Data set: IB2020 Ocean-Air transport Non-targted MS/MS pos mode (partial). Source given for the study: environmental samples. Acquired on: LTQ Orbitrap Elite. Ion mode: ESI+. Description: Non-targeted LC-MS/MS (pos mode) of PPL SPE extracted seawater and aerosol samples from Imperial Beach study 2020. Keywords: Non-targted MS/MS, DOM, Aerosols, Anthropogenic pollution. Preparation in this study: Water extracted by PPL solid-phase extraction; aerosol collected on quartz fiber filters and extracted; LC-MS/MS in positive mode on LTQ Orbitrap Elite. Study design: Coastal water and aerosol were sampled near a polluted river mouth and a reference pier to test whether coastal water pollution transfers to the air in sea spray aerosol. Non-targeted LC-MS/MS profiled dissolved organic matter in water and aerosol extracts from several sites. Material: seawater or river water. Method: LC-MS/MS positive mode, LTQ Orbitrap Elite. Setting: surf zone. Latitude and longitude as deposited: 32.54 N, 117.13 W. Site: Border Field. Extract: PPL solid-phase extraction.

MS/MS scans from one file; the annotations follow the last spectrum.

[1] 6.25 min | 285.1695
+++ (above 30% of base peak):
135.0801 [C9H11O+]
++ (5-30%):
179.1064 [C11H15O2+],89.0593 [C4H9O2+],133.0857 [C6H13O3+],161.0958,107.0852 [C8H11+],285.1664 [C15H25O5+ (precursor)]
[2] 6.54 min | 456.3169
+++ (above 30% of base peak):
131.0699 [C6H11O3+]
++ (5-30%):
59.0488 [C3H7O+],103.0749 [C5H11O2+],117.0906 [C6H13O2+]
[3] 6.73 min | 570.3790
+++ (above 30% of base peak):
570.3777 [C34H52NO6+ (precursor)],470.3246 [C29H44NO4+]
++ (5-30%):
552.3669 [C34H50NO5+ (loss of H2O)],452.3133 [C29H42NO3+]
+ (below 5%):
534.3744,159.1165 [C12H15+],111.0802 [C7H11O+],128.1066 [C7H14NO+],119.0852 [C9H11+],508.3750,156.1018 [C8H14NO2+],173.1316 [C13H17+],115.0750 [C6H11O2+],219.1386,109.1007 [C8H13+],161.0958 [C11H13O+],145.1012 [C11H13+],110.0964 [C7H12N+],161.1323 [C12H17+],121.1009 [C9H13+],107.0857 [C8H11+],133.1008 [C10H13+],318.2061 [C19H28NO3+]
[4] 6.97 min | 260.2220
+++ (above 30% of base peak):
88.0753 [C4H10NO+],199.1691 [C12H23O2+ (loss of C2H7NO)],260.2218 [C14H30NO3+ (precursor)]
++ (5-30%):
106.0859 [C4H12NO2+],200.1724
+ (below 5%):
70.0648 [C4H8N+]
[5] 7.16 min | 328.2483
+++ (above 30% of base peak):
158.1173 [C8H16NO2+],328.2484 [C18H34NO4+ (precursor)],176.1278 [C8H18NO3+]
++ (5-30%):
140.1066 [C8H14NO+],141.0907,311.2211,123.0802 [C8H11O+],95.0851
+ (below 5%):
98.0961,310.2380,176.0736
[6] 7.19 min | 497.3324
+++ (above 30% of base peak):
131.0698 [C6H11O3+]
++ (5-30%):
59.0494 [C3H7O+],103.0749 [C5H11O2+],117.0906 [C6H13O2+]
+ (below 5%):
182.1536
[7] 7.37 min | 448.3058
+++ (above 30% of base peak):
309.2570 [C23H33+],355.2623 [C24H35O2+ (loss of C2H7NO3)],337.2518 [C24H33O+]
++ (5-30%):
319.2414 [C24H31+],373.2720 [C24H37O3+ (loss of C2H5NO2)],430.2925 [C26H40NO4+ (loss of H2O)],412.2838 [C26H38NO3+ (loss of 2 H2O)],145.1008 [C11H13+],215.1781 [C16H23+],245.1537 [C16H21O2+]
+ (below 5%):
327.2669 [C23H35O+],227.1427 [C16H19O+]
[8] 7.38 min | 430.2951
+++ (above 30% of base peak):
96.0803 [C6H10N+],112.0752 [C6H10NO+],430.2925 [C26H40NO4+ (precursor)]
++ (5-30%):
298.2370 [C17H32NO3+],95.0487 [C6H7O+],109.0643 [C7H9O+],121.0642 [C8H9O+],126.0909 [C7H12NO+],121.1007 [C9H13+],109.1007 [C8H13+],107.0851 [C8H11+],147.1166 [C11H15+],124.0754 [C7H10NO+],309.2561 [C23H33+],93.0694 [C7H9+],97.0837,412.2837 [C26H38NO3+ (loss of H2O)],119.0851 [C9H11+],81.0331 [C5H5O+],161.1319 [C12H17+],310.2601,355.2610 [C24H35O2+ (loss of C2H5NO2)],135.0802 [C9H11O+],133.1010 [C10H13+],145.1008 [C11H13+],337.2532,113.0785,192.1015 [C11H14NO2+],95.0849 [C7H11+],356.2646,142.0857 [C7H12NO2+],336.2526 [C20H34NO3+ (loss of C6H6O)],135.1163 [C10H15+],149.0954 [C10H13O+],163.1113 [C11H15O+],187.1472 [C14H19+]
[9] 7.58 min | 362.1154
+++ (above 30% of base peak):
138.9940 [C7H4ClO+ (*C(=O)c1ccc(Cl)cc1)],316.1087 [C18H19ClNO2+ (loss of CH2O2)],276.0777 [C15H15ClNO2+ (*Oc1ccc(CCNC(=O)c2ccc(Cl)cc2)cc1)],121.0643 [C8H9O+]
++ (5-30%):
161.0957 [C11H13O+],207.1011 [C12H15O3+ (*CCc1ccc(OC(C)(C)C(=O)O)cc1)]
[10] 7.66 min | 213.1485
+++ (above 30% of base peak):
195.1374 [C12H19O2+ (loss of H2O)],127.0749 [C7H11O2+ (loss of C5H10O)],213.1474 [C12H21O3+ (precursor)]
++ (5-30%):
57.0695 [C4H9+],157.1008,171.1165,139.0749 [C8H11O2+ (loss of C4H10O)],185.1320,149.1317 [C11H17+ (loss of CH2O2 + H2O)],185.0954,121.1008 [C9H13+ (loss of C3H8O3)],167.1428 [C11H19O+ (loss of CH2O2)],143.0848 [C11H11+ (loss of CH10O3)],139.1109 [C9H15O+ (loss of C3H6O2)]
+ (below 5%):
171.1368 [C10H19O2+ (loss of C2H2O)],119.0848 [C9H11+ (loss of C3H10O3)],145.1008 [C11H13+ (loss of CH8O3)],177.1264 [C12H17O+ (loss of 2 H2O)],171.0799
[11] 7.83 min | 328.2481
+++ (above 30% of base peak):
158.1175 [C8H16NO2+],176.1281 [C8H18NO3+]
++ (5-30%):
140.1069 [C8H14NO+],328.2482 [C18H34NO4+ (precursor)],310.2377,159.1209,141.0909,177.1315
+ (below 5%):
135.1168 [C10H15+]
[12] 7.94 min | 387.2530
+++ (above 30% of base peak):
369.2416 [C24H33O3+ (loss of H2O)],311.1999 [C21H27O2+ (loss of C3H8O2)]
++ (5-30%):
351.2314 [C24H31O2+ (loss of 2 H2O)],173.0956 [C12H13O+],155.0852 [C12H11+],333.2206 [C24H29O+ (loss of 3 H2O)],293.1896 [C21H25O+ (loss of C3H10O3)],315.2117
+ (below 5%):
369.2099,233.1527 [C15H21O2+],197.1318 [C15H17+]
[13] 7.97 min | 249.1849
+++ (above 30% of base peak):
231.1739 [C16H23O+ (loss of H2O)],249.1843 [C16H25O2+ (precursor)]
++ (5-30%):
161.0958 [C11H13O+ (loss of C5H12O)],191.1426 [C13H19O+ (loss of C3H6O)]
[14] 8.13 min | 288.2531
+++ (above 30% of base peak):
88.0752 [C4H10NO+],227.2001 [C14H27O2+ (loss of C2H7NO)],288.2527 [C16H34NO3+ (precursor)]
++ (5-30%):
106.0858 [C4H12NO2+],228.2034
+ (below 5%):
70.0648 [C4H8N+]
[15] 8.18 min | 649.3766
+++ (above 30% of base peak):
649.3755 [C30H58NaO13+ (precursor)],577.3540 [C27H54NaO11+ (loss of C3H4O2)]
++ (5-30%):
578.3570,505.3335 [C24H50NaO9+]
[16] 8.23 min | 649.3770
+++ (above 30% of base peak):
649.3754 [C30H58NaO13+ (precursor)],577.3535 [C27H54NaO11+ (loss of C3H4O2)]
++ (5-30%):
578.3557,505.3333 [C24H50NaO9+],194.9985
+ (below 5%):
349.2343 [C19H34NaO4+]
[17] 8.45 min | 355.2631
+++ (above 30% of base peak):
355.2632 [C24H35O2+ (precursor)],309.2570 [C23H33+ (loss of CH2O2)]
++ (5-30%):
337.2524 [C24H33O+ (loss of H2O)],145.0978
+ (below 5%):
245.1532 [C16H21O2+],149.1291,259.1686 [C17H23O2+ (loss of C7H12)],213.1633 [C16H21+],337.2173,215.1787 [C16H23+],319.2419 [C24H31+ (loss of 2 H2O)],337.1788
[18] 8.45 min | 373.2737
+++ (above 30% of base peak):
355.2622 [C24H35O2+ (loss of H2O)],337.2513 [C24H33O+ (loss of 2 H2O)]
++ (5-30%):
254.2473,319.2411 [C24H31+ (loss of 3 H2O)],205.0504,355.1888,255.1741 [C18H23O+],355.2263,261.1846 [C17H25O2+],227.1799,145.1007 [C11H13+],327.1943,199.1476 [C15H19+],95.0852 [C7H11+],337.1774,119.0852 [C9H11+],135.1164 [C10H15+],327.2309 [C22H31O2+ (loss of C2H6O)],135.0804 [C9H11O+],107.0852 [C8H11+],213.1628 [C16H21+],133.1010 [C10H13+],337.2155,295.2046 [C21H27O+ (loss of C3H10O2)],185.1320 [C14H17+],159.1167 [C12H15+],151.1113 [C10H15O+],313.1795,225.1636 [C17H21+],247.1687 [C16H23O2+]
+ (below 5%):
309.1844,245.1530 [C16H21O2+],227.1428 [C16H19O+],121.1010 [C9H13+],175.1109 [C12H15O+],175.1474 [C13H19+]

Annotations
1 (285.1695): Likely formula C15H24O5 ([M+H]+, ion C15H25O5+). Class: Phenol ethers. Estimated probability 0.99.
Structure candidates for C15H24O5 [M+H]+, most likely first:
CC1=CC2OCCOCCOCCOCCOC2C=C1 (14%)
2-[2-[2-[2-(3-methylphenoxy)ethoxy]ethoxy]ethoxy]ethanol, Cc1cccc(OCCOCCOCCOCCO)c1 (11%)
2-[2-[2-[2-(4-methylphenoxy)ethoxy]ethoxy]ethoxy]ethanol, Cc1ccc(OCCOCCOCCOCCO)cc1 (11%)
none of these (64%)
2 (456.3169): Likely formula C21H42O9 ([M+NH4]+, ion C21H46NO9+). Class: Organooxygen compounds. Estimated probability 0.99.
Structure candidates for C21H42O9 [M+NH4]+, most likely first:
CC(O)COC(C)COC(C)COC(C)COC(C)COC(C)COC(C)C(=O)O (in silico) (15%)
CC(O)COC(C)COC(C)COC(C)COC(C)COC(C)COCCC(=O)O (5%)
none of these (80%)
3 (570.3790): Best ion formula, uncertain: C34H52NO6+. Estimated probability 0.79.
4 (260.2220): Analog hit: Lauryl diethanolamide | CCCCCCCCCCCC(=O)N(CCO)CCO | [M+H]+ | delta -28.0313 | -C2H4. 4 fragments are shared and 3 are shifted. Ion C14H30NO3+, neutral C14H29NO3. Probably C2H4 fewer (chain two carbons shorter); the site is not known. The link is tentative.
5 (328.2483): [M+H]+ of C18H33NO4; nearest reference CC(C)CC1NC(=O)CCCCCCCC(C)OC(=O)CC1O, or a close isomer.
6 (497.3324): The ion is C24H49O10+.
7 (448.3058): The ion is C26H42NO5+. Class: Steroids and steroid derivatives.
8 (430.2951): The ion is C26H40NO4+. Estimated probability 1.00.
9 (362.1154): [M+H]+, C19H20ClNO4, c1(C(=O)NCCc2ccc(OC(C)(C)C(=O)O)cc2)ccc(Cl)cc1, bezafibrate [level 2]. Class: Benzenoids > Benzene and substituted derivatives.
10 (213.1485): The ion is C12H21O3+.
11 (328.2481): [M+H]+ of C18H33NO4; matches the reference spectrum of CC(C)CC1NC(=O)CCCCCCCC(C)OC(=O)CC1O.
12 (387.2530): Likely formula C24H34O4 ([M+H]+, ion C24H35O4+). Class: Steroids and steroid derivatives. Estimated probability 0.83.
Structure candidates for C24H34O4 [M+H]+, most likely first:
12alpha-hydroxy-3-oxochola-4,6-dien-24-oate, CC(CCC(=O)O)C1CCC2C3C=CC4=CC(=O)CCC4(C)C3CC(O)C12C (37%)
none of these (63%)
13 (249.1849): Likely formula C16H24O2 ([M+H]+, ion C16H25O2+).
Structure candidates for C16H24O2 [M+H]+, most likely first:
CC1=C2CC3CC(CO)C(C)C2(CC1=O)C3(C)C (13%)
CCCC1CCC2=C(CCC3(C)C2=CCC3O)O1 (8%)
CC1(C)CCCC2(C)C1=CC(=O)C1(C)OCCC21 (4%)
none of these (75%)
14 (288.2531): Lauryl diethanolamide, CCCCCCCCCCCC(=O)N(CCO)CCO or a close isomer (C16H33NO3, [M+H]+). Class: Fatty Acyls. Estimated probability 0.96.
Structure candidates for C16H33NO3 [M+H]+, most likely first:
Lauryl diethanolamide, CCCCCCCCCCCC(=O)N(CCO)CCO (15%)
none of these (85%)
15 (649.3766): Likely formula C30H58O13 ([M+Na]+, ion C30H58NaO13+). Another ion of the same compound would help confirm this.
16 (649.3770): Likely formula C30H58O13 ([M+Na]+, ion C30H58NaO13+). Another ion of the same compound would help confirm this. Estimated probability 0.92.
17 (355.2631): The ion is C24H35O2+.
18 (373.2737): The ion is C24H37O3+. Class: Steroids and steroid derivatives. Estimated probability 1.00.
